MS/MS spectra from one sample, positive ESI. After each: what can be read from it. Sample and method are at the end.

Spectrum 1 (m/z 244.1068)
[171.0903, 4]
[182.0707, 9] C11H8N3+
[183.0763, 3]
[196.0863, 15] C12H10N3+
[197.0938, 100]
[198.0986, 18]
[226.0964, 44] C13H12N3O+
[227.0996, 6]
[244.1072, 59] C13H14N3O2+ precursor
-> Ion C13H14N3O2+, likely [M+H]+ of C13H13N3O2; structure open. Retention 8.2 min.

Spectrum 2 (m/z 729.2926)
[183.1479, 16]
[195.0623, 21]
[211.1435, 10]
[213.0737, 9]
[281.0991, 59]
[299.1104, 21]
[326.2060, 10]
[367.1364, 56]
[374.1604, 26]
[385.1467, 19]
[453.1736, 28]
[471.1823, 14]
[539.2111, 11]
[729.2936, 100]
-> Ion C32H50NaO17+, likely [M+Na]+ of C32H50O17; structure open. Retention 9.9 min.
Chance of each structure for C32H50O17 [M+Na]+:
  CC(O)CC(=O)OC(C)CC(=O)OC(C)CC(=O)OC(C)CC(=O)OC(C)CC(=O)OC(C)CC(=O)OC(C)CC(=O)OC(C)CC(=O)O (in silico) (0.21)
  CCC(O)C(=O)OC(CC)C(=O)OC(CC)C(=O)OC(CC)C(=O)OC(CC)C(=O)OC(CC)C(=O)OC(CC)C(=O)OC(CC)C(=O)O (0.04)
  none of these (0.75)

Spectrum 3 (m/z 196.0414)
[70.0647, 12]
[72.0800, 7]
[98.0586, 9] C5H8NO+
[111.0134, 14]
[123.0901, 5]
[139.0087, 9]
[148.0390, 5] C8H6NO2+
[152.0160, 13] C7H6NOS+
[153.0222, 7]
[153.1007, 7]
[154.0739, 10]
[181.0184, 100]
[182.0222, 10]
[196.0415, 97] C9H10NO2S+ precursor
-> Ion C9H10NO2S+, likely [M+H]+ of C9H9NO2S; structure open. Retention 5.7 min.

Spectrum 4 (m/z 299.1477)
[69.0327, 28] C4H5O+
[83.0482, 16] C5H7O+
[85.0275, 21] C4H5O2+
[91.0531, 11] C7H7+
[99.0434, 8] C5H7O2+
[103.0382, 8] C4H7O3+
[107.0846, 83] C8H11+
[111.0434, 20] C6H7O2+
[119.0847, 7] C9H11+
[129.0538, 42] C6H9O3+
[135.0794, 100] C9H11O+
[136.0833, 10]
[147.0642, 24] C6H11O4+
[165.0750, 20] C6H13O5+
-> Ion C15H23O6+, likely [M+H]+ of C15H22O6; structure open. Retention 5.1 min.
Chance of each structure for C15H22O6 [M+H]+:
  Cc1ccc(C2OCC(O)C(C(O)C(O)CO)O2)cc1C (0.14)
  Cc1ccc(C2OC(CO)C(O)C(C(O)CO)O2)cc1C (0.11)
  Cc1ccc(C2OCC(O)C(C(O)C(O)CO)O2)c(C)c1 (0.05)
  none of these (0.70)

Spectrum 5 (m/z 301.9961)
[179.9926, 12] C8H6NS2+
[190.0313, 8] C10H8NOS+
[207.9876, 12] C9H6NOS2+
[208.9953, 28]
[210.0027, 20] C9H8NOS2+
[212.0187, 11] C9H10NOS2+
[222.0034, 82] C10H8NOS2+
[223.0088, 19]
[240.9680, 13]
[255.9910, 100] C10H10NOS3+
[256.9937, 13]
[257.9873, 10]
[283.9861, 22] C11H10NO2S3+
[301.9966, 19] C11H12NO3S3+ precursor
-> Ion C11H12NO3S3+, likely [M+H]+ of C11H11NO3S3; structure open. Retention 7.2 min.

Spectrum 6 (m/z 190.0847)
[103.0535, 5] C8H7+
[107.0483, 8]
[115.0538, 4] C9H7+
[117.0582, 8]
[118.0638, 12] C8H8N+
[130.0642, 100] C9H8N+
[131.0683, 9]
[132.0793, 4] C9H10N+
[143.0722, 12]
[144.0798, 36] C10H10N+
[145.0836, 5]
[172.0751, 13] C11H10NO+
[177.0538, 5]
[190.0854, 13] C11H12NO2+ precursor
-> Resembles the [M+H]+ spectrum of Indolelactic acid (O=C(O)C(O)Cc1c[nH]c2ccccc12, m/z 206.0812); the precursor differs by -O. Likely C11H11NO2, observed as [M+H]+. Suggests one oxygen fewer (a deoxy form). The scaffold is a hypothesis. Retention 1.1 min.

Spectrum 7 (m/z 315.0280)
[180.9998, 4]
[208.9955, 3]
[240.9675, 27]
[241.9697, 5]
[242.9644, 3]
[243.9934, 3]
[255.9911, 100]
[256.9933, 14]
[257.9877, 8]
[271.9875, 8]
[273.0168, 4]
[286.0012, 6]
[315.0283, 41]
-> No confident match or formula. Retention 6.4 min.

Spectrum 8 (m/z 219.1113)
[91.0537, 11] C7H7+
[103.0531, 11] C8H7+
[113.0333, 5] C4H5N2O2+
[120.0798, 100] C8H10N+
[121.0825, 8]
[128.0573, 8]
[146.0953, 6] C10H12N+
[191.1165, 11] C11H15N2O+
[219.1125, 40] C12H15N2O2+ precursor
-> Ion C12H15N2O2+, likely [M+H]+ of C12H14N2O2; structure open. Class: Carboxylic acids and derivatives. Retention 3.4 min.
Chance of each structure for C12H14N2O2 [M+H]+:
  Cyclo(L-Phe-Ala), CC1NC(=O)C(Cc2ccccc2)NC1=O (0.45)
  none of these (0.55)

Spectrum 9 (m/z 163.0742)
[91.0536, 24] C7H7+
[103.0532, 7] C8H7+
[115.0534, 38] C9H7+
[116.0580, 6]
[117.0692, 100] C9H9+
[118.0721, 8]
[127.0537, 3]
[145.0645, 11] C10H9O+
-> Ion C10H11O2+, likely [M+H]+ of C10H10O2; structure open. Retention 7.0 min.

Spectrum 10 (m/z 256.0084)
[166.9848, 4]
[194.9798, 12]
[210.0034, 100] C9H8NOS2+
[211.0061, 11]
[211.9993, 6]
[237.9980, 10] C10H8NO2S2+
[256.0088, 11] C10H10NO3S2+ precursor
-> Ion C10H10NO3S2+, likely [M+H]+ of C10H9NO3S2; structure open. Retention 5.9 min.
Chance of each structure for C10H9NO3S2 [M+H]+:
  2-[(6-methoxy-1,3-benzothiazol-2-yl)sulfanyl]acetic acid, COc1ccc2nc(SCC(=O)O)sc2c1 (0.46)
  2-[(5-methoxy-1,3-benzothiazol-2-yl)sulfanyl]acetic acid, COc1ccc2sc(SCC(=O)O)nc2c1 (0.10)
  none of these (0.44)

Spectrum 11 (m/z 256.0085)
[98.9739, 4]
[110.0592, 5] C6H8NO+
[130.0644, 8] C9H8N+
[138.0540, 26] C7H8NO2+
[164.0155, 19] C8H6NOS+
[166.0308, 15] C8H8NOS+
[176.0160, 4]
[177.0238, 5]
[210.0031, 100] C9H8NOS2+
[211.0045, 13]
[211.9989, 7]
[237.9989, 5] C10H8NO2S2+
[256.0091, 46] C10H10NO3S2+ precursor
-> Ion C10H10NO3S2+, likely [M+H]+ of C10H9NO3S2; structure open. Retention 5.1 min.
Chance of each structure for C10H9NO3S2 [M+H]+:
  2-[(6-methoxy-1,3-benzothiazol-2-yl)sulfanyl]acetic acid, COc1ccc2nc(SCC(=O)O)sc2c1 (0.46)
  2-[(5-methoxy-1,3-benzothiazol-2-yl)sulfanyl]acetic acid, COc1ccc2sc(SCC(=O)O)nc2c1 (0.10)
  none of these (0.44)

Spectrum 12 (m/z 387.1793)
[93.0698, 4]
[105.0692, 100] C8H9+
[106.0728, 10]
[121.0638, 13] C8H9O+
-> Ion C22H27O6+, likely [M+H]+ of C22H26O6; structure open. Retention 9.0 min.
Chance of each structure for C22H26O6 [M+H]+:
  Cc1ccc(C2OC3COC(c4ccc(C)cc4)OC3C(C(O)CO)O2)cc1 (0.51)
  Cc1ccc(C2OCC(C3OC(c4ccc(C)cc4)OC3C(O)CO)O2)cc1 (0.05)
  Cc1ccc(C2OCC(C(O)C(O)C3COC(c4ccc(C)cc4)O3)O2)cc1 (0.04)
  none of these (0.40)

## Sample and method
Organism: Burkholderia
Instrument: impact
Sample metadata: strain: Burkholderia cenocepacia J2315; extract: ethyl acetate; time: 48 h; medium: LB
Project: Burkholderia trimethoprim LB
